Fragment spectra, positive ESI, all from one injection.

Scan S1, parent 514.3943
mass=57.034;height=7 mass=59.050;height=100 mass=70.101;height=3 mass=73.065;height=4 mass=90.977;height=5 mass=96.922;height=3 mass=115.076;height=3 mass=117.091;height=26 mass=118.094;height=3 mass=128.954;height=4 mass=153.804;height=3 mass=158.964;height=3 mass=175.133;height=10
Likely formula C25H52O9 ([M+NH4]+, ion C25H56NO9+). Elutes at 4.4 min.
Possible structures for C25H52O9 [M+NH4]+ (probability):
  COC(C)COC(C)COC(C)COC(C)COC(C)COC(C)COC(C)COC(C)CO (17%)
  COCC(C)OCC(C)OCC(C)OCC(C)OCC(C)OCC(C)OCC(C)OCC(C)O (9%)
  not listed (74%)
Peaks:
  57.034: C3H5O+
  59.050: C3H7O+
  73.065: C4H9O+
  117.091: C6H13O2+
  175.133: C9H19O3+

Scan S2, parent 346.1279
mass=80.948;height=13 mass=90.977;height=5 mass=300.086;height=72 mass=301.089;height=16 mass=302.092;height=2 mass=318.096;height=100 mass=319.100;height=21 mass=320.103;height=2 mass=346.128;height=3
Likely formula C18H19NO6 ([M+H]+, ion C18H20NO6+). Elutes at 3.3 min.
Peaks:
  300.086: C16H14NO5+ (C2H6O lost)
  318.096: C16H16NO6+ (C2H4 lost)
  346.128: C18H20NO6+ precursor

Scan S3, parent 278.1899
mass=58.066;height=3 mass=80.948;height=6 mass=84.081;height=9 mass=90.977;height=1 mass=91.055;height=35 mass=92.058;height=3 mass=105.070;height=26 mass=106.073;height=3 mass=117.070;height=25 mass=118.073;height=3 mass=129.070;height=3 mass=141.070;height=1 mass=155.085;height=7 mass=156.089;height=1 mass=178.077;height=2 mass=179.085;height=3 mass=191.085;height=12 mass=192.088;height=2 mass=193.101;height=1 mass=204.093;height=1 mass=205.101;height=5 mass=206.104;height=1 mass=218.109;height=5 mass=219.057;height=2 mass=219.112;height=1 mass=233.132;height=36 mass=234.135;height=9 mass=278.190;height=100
Composition C20H24N+; not identified further. Class: Dibenzocycloheptenes. Elutes at 4.0 min.
Peaks:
  58.066: C3H8N+
  84.081: C5H10N+
  91.055: C7H7+
  105.070: C8H9+
  117.070: C9H9+
  129.070: C10H9+
  155.085: C12H11+
  179.085: C14H11+ (C6H13N lost)
  191.085: C15H11+ (C5H13N lost)
  205.101: C16H13+ (C4H11N lost)
  218.109: C17H14+•
  233.132: C18H17+ (C2H7N lost)
  278.190: C20H24N+ precursor

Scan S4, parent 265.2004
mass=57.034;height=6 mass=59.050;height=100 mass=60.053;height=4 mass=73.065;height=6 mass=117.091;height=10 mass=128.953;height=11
Likely formula C13H28O5 ([M+H]+, ion C13H29O5+). Elutes at 3.1 min.
Possible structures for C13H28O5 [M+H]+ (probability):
  COCC(C)OCC(C)OCC(C)OCC(C)O (9%)
  2-[2-[2-(2-methoxypropoxy)propoxy]propoxy]propan-1-ol, COC(C)COC(C)COC(C)COC(C)CO (8%)
  not listed (83%)
Peaks:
  57.034: C3H5O+
  59.050: C3H7O+
  73.065: C4H9O+
  117.091: C6H13O2+

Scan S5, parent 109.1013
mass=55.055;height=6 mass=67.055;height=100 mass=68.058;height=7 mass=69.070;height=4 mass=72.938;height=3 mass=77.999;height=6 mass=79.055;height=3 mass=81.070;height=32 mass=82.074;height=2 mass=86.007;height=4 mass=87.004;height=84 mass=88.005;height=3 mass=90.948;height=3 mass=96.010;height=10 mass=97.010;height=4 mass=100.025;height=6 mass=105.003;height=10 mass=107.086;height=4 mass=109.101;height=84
Composition C8H13+; not identified further. Possibly formed in the source. Elutes at 2.6 min.
Peaks:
  55.055: C4H7+ (C4H6 lost)
  67.055: C5H7+ (C3H6 lost)
  69.070: C5H9+ (C3H4 lost)
  81.070: C6H9+ (C2H4 lost)
  109.101: C8H13+ precursor

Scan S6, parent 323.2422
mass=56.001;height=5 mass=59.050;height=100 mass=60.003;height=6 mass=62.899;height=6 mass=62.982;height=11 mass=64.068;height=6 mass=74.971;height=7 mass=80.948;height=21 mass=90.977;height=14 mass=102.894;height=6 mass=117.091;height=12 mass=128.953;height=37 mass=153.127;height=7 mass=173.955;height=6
Composition C16H35O6+; not identified further. This ion alone may not settle the call. Elutes at 3.5 min.
Peaks:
  59.050: C3H7O+
  117.091: C6H13O2+
  153.127: C10H17O+

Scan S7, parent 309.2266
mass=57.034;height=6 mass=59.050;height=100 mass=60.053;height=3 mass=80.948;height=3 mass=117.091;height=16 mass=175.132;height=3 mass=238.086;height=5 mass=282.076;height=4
Likely formula C15H32O6 ([M+H]+, ion C15H33O6+). Class: Organooxygen compounds. Elutes at 3.1 min.
Possible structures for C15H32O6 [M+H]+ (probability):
  PPG (5), CC(O)COC(C)COC(C)COC(C)COC(C)CO (28%)
  CC(O)COCC(C)OC(C)COCC(C)OC(C)CO (8%)
  CC(O)COC(C)COCC(C)OCC(C)OCC(C)O (4%)
  OCCCOCCCOCCCOCCCOCCCO (3%)
  not listed (57%)
Peaks:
  57.034: C3H5O+
  59.050: C3H7O+
  117.091: C6H13O2+

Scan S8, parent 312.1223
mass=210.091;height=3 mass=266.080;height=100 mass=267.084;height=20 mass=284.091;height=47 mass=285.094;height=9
Likely formula C18H17NO4 ([M+H]+, ion C18H18NO4+). Elutes at 4.6 min.
Peaks:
  266.080: C16H12NO3+ (C2H6O lost)
  284.091: C16H14NO4+ (C2H4 lost)

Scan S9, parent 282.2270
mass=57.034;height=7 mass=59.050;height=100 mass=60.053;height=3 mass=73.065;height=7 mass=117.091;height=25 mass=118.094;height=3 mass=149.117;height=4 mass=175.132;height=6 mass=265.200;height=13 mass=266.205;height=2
Likely formula C13H28O5 ([M+NH4]+, ion C13H32NO5+). Elutes at 3.1 min.
Possible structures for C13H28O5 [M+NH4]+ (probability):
  3-[3-[3-(3-methoxypropoxy)propoxy]propoxy]propan-1-ol, COCCCOCCCOCCCOCCCO (10%)
  COCC(C)OCC(C)OCC(C)OCC(C)O (6%)
  not listed (84%)
Peaks:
  57.034: C3H5O+
  59.050: C3H7O+
  73.065: C4H9O+
  117.091: C6H13O2+
  265.200: C13H29O5+ (NH3 lost)

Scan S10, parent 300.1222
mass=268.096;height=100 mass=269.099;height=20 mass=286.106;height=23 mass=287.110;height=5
Likely formula C17H17NO4 ([M+H]+, ion C17H18NO4+). Class: Coumarins and derivatives. Elutes at 4.3 min.
Possible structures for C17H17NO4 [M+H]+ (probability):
  COC(=O)c1cc2cc3c4c(c2oc1=O)CCCN4CCC3 (in silico) (20%)
  not listed (80%)
Peaks:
  268.096: C16H14NO3+ (CH4O lost)
  286.106: C16H16NO4+ (CH2 lost)

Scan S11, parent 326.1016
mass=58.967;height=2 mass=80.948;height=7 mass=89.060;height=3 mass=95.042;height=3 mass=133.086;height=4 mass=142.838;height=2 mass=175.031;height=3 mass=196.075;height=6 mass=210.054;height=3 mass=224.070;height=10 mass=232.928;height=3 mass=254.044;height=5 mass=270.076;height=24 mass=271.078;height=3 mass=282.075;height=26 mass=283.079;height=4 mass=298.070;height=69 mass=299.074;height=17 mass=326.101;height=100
Composition C18H16NO5+; not identified further. Elutes at 2.5 min.
Peaks:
  196.075: C13H10NO+
  210.054: C13H8NO2+
  224.070: C14H10NO2+
  254.044: C14H8NO4+ (C4H8O lost)
  270.076: C15H12NO4+ (C3H4O lost)
  282.075: C16H12NO4+ (C2H4O lost)
  298.070: C16H12NO5+ (C2H4 lost)
  326.101: C18H16NO5+ precursor

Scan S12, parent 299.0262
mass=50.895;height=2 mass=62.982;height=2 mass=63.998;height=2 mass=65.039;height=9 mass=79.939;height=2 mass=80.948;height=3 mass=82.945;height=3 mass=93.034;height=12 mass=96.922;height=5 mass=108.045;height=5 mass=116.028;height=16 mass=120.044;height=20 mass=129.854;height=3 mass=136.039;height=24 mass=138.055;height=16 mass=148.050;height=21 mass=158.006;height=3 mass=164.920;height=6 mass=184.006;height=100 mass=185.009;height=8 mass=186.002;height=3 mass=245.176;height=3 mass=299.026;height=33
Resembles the [M+H]+ spectrum of sulfamethizole (Cc1nnc(NS(=O)(=O)c2ccc(N)cc2)s1, m/z 271.0318); the precursor differs by +CO. 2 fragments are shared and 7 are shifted. Formula C10H10N4O3S2, [M+H]+. The scaffold is a hypothesis. Elutes at 2.7 min.
Peaks:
  65.039: C5H5+
  93.034: C6H5O+
  108.045: C6H6NO+
  116.028: C3H6N3S+
  120.044: C7H6NO+
  136.039: C7H6NO2+
  138.055: C7H8NO2+
  148.050: C7H6N3O+
  184.006: C7H6NO3S+
  299.026: C10H11N4O3S2+ precursor

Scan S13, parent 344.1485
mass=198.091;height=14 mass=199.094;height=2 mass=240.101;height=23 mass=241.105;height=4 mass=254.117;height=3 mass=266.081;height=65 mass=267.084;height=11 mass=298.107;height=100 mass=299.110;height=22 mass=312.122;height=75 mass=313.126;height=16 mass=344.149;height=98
Likely formula C19H21NO5 ([M+H]+, ion C19H22NO5+). Elutes at 2.9 min.
Peaks:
  198.091: C13H12NO+
  240.101: C15H14NO2+
  266.081: C16H12NO3+ (C3H10O2 lost)
  298.107: C17H16NO4+ (C2H6O lost)
  312.122: C18H18NO4+ (CH4O lost)
  344.149: C19H22NO5+ precursor

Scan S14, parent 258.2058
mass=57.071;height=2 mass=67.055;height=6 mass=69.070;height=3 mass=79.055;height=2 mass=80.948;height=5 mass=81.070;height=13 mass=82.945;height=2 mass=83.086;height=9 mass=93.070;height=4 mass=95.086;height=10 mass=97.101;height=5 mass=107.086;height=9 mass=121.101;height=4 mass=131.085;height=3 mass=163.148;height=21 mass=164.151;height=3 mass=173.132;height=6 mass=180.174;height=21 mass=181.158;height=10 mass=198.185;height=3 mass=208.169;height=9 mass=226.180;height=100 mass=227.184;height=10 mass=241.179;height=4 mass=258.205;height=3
Composition C14H28NO3+; not identified further. Class: Fatty Acyls. Elutes at 4.5 min.
Peaks:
  67.055: C5H7+
  81.070: C6H9+
  83.086: C6H11+
  95.086: C7H11+
  97.101: C7H13+
  107.086: C8H11+
  121.101: C9H13+
  163.148: C12H19+ (C2H9NO3 lost)
  173.132: C13H17+ (CH11NO3 lost)
  180.174: C12H22N+ (C2H6O3 lost)
  181.158: C12H21O+ (C2H7NO2 lost)
  226.180: C13H24NO2+ (CH4O lost)
  258.205: C14H28NO3+ precursor

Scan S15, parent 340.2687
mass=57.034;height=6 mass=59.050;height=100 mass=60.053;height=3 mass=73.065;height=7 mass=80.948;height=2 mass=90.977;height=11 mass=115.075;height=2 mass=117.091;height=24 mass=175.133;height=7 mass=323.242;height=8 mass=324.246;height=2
Likely formula C16H34O6 ([M+NH4]+, ion C16H38NO6+). Class: Organooxygen compounds. Elutes at 3.5 min.
Possible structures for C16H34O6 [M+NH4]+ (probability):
  COCC(C)OCC(C)OCC(C)OCC(C)OCC(C)O (10%)
  COC(C)COC(C)COC(C)COC(C)COC(C)CO (10%)
  not listed (80%)
Peaks:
  57.034: C3H5O+
  59.050: C3H7O+
  73.065: C4H9O+
  117.091: C6H13O2+
  175.133: C9H19O3+
  323.242: C16H35O6+ (NH3 lost)

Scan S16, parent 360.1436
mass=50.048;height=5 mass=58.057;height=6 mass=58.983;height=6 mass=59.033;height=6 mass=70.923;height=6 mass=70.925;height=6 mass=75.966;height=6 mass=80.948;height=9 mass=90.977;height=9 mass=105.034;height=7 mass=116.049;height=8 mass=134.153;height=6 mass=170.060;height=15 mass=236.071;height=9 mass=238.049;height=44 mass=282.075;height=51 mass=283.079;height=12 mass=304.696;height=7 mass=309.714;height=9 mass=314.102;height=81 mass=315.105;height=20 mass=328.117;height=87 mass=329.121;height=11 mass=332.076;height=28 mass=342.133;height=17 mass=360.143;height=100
Likely formula C19H21NO6 ([M+H]+, ion C19H22NO6+). Elutes at 2.9 min.
Peaks:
  105.034: C7H5O+
  116.049: C8H6N+
  170.060: C11H8NO+
  282.075: C16H12NO4+ (C3H10O2 lost)
  314.102: C17H16NO5+ (C2H6O lost)
  328.117: C18H18NO5+ (CH4O lost)
  342.133: C19H20NO5+ (H2O lost)
  360.143: C19H22NO6+ precursor

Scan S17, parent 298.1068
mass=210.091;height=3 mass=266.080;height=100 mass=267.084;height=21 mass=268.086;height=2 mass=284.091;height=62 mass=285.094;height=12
Likely formula C17H15NO4 ([M+H]+, ion C17H16NO4+). Elutes at 4.2 min.
Peaks:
  266.080: C16H12NO3+ (CH4O lost)
  284.091: C16H14NO4+ (CH2 lost)

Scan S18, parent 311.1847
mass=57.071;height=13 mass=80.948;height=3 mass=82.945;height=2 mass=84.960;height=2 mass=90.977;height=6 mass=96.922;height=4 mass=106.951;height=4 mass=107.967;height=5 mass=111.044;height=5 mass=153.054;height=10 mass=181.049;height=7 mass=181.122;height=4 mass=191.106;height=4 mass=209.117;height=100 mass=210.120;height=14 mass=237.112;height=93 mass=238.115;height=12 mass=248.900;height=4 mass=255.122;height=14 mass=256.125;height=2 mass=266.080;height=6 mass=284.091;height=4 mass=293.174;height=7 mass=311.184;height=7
Likely formula C17H26O5 ([M+H]+, ion C17H27O5+). Elutes at 4.5 min.
Peaks:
  57.071: C4H9+
  111.044: C6H7O2+
  153.054: C8H9O3+
  181.049: C9H9O4+
  191.106: C12H15O2+
  209.117: C12H17O3+
  237.112: C13H17O4+ (C4H10O lost)
  255.122: C13H19O5+ (C4H8 lost)
  293.174: C17H25O4+ (H2O lost)
  311.184: C17H27O5+ precursor

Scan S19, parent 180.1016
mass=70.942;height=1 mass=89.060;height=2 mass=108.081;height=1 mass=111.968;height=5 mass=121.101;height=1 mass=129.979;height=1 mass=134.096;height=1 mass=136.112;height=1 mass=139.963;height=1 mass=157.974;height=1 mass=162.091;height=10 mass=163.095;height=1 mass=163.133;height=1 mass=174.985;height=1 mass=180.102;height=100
Likely formula C10H13NO2 ([M+H]+, ion C10H14NO2+). Elutes at 2.7 min.
Peaks:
  108.081: C7H10N+ (C3H4O2 lost)
  121.101: C9H13+ (CHNO2 lost)
  134.096: C9H12N+ (CH2O2 lost)
  136.112: C9H14N+ (CO2 lost)
  162.091: C10H12NO+ (H2O lost)
  180.102: C10H14NO2+ precursor

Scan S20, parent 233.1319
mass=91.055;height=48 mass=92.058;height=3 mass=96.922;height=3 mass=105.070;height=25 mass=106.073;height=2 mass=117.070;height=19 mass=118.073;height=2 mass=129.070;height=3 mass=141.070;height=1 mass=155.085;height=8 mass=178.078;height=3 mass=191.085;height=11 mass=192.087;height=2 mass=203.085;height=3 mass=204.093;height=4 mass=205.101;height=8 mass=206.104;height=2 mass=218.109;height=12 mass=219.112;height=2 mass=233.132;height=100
Composition C18H17+; not identified further. Elutes at 3.8 min.
Peaks:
  91.055: C7H7+
  105.070: C8H9+
  117.070: C9H9+
  129.070: C10H9+
  155.085: C12H11+ (C6H6 lost)
  191.085: C15H11+ (C3H6 lost)
  203.085: C16H11+ (C2H6 lost)
  205.101: C16H13+ (C2H4 lost)
  218.109: C17H14+•
  233.132: C18H17+ precursor

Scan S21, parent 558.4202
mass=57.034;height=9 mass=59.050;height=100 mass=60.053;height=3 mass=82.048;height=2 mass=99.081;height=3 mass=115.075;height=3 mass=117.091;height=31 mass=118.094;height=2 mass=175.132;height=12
Best structure, with high confidence: PPG (9), CC(O)COC(C)COC(C)COC(C)COC(C)COC(C)COC(C)COC(C)COC(C)CO (C27H56O10, [M+NH4]+). Class: Organooxygen compounds. Elutes at 4.2 min.
Possible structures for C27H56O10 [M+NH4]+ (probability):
  PPG (9), CC(O)COC(C)COC(C)COC(C)COC(C)COC(C)COC(C)COC(C)COC(C)CO (97%)
  not listed (3%)
Peaks:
  57.034: C3H5O+
  59.050: C3H7O+
  117.091: C6H13O2+
  175.132: C9H19O3+

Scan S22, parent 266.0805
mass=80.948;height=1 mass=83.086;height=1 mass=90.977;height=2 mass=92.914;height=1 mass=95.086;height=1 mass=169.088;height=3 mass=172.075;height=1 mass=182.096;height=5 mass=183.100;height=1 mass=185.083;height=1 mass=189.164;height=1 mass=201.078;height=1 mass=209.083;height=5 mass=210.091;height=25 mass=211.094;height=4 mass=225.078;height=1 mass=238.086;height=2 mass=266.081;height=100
Ion formula probably C16H12NO3+. Elutes at 4.6 min.
Peaks:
  182.096: C13H12N+ (C3O3 lost)
  209.083: C14H11NO+•
  210.091: C14H12NO+ (C2O2 lost)
  238.086: C15H12NO2+ (CO lost)
  266.081: C16H12NO3+ precursor

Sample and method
Instrument: Q Exactive
Study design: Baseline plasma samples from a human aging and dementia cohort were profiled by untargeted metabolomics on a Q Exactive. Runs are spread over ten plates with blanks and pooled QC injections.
Run type: pooled QC
Title: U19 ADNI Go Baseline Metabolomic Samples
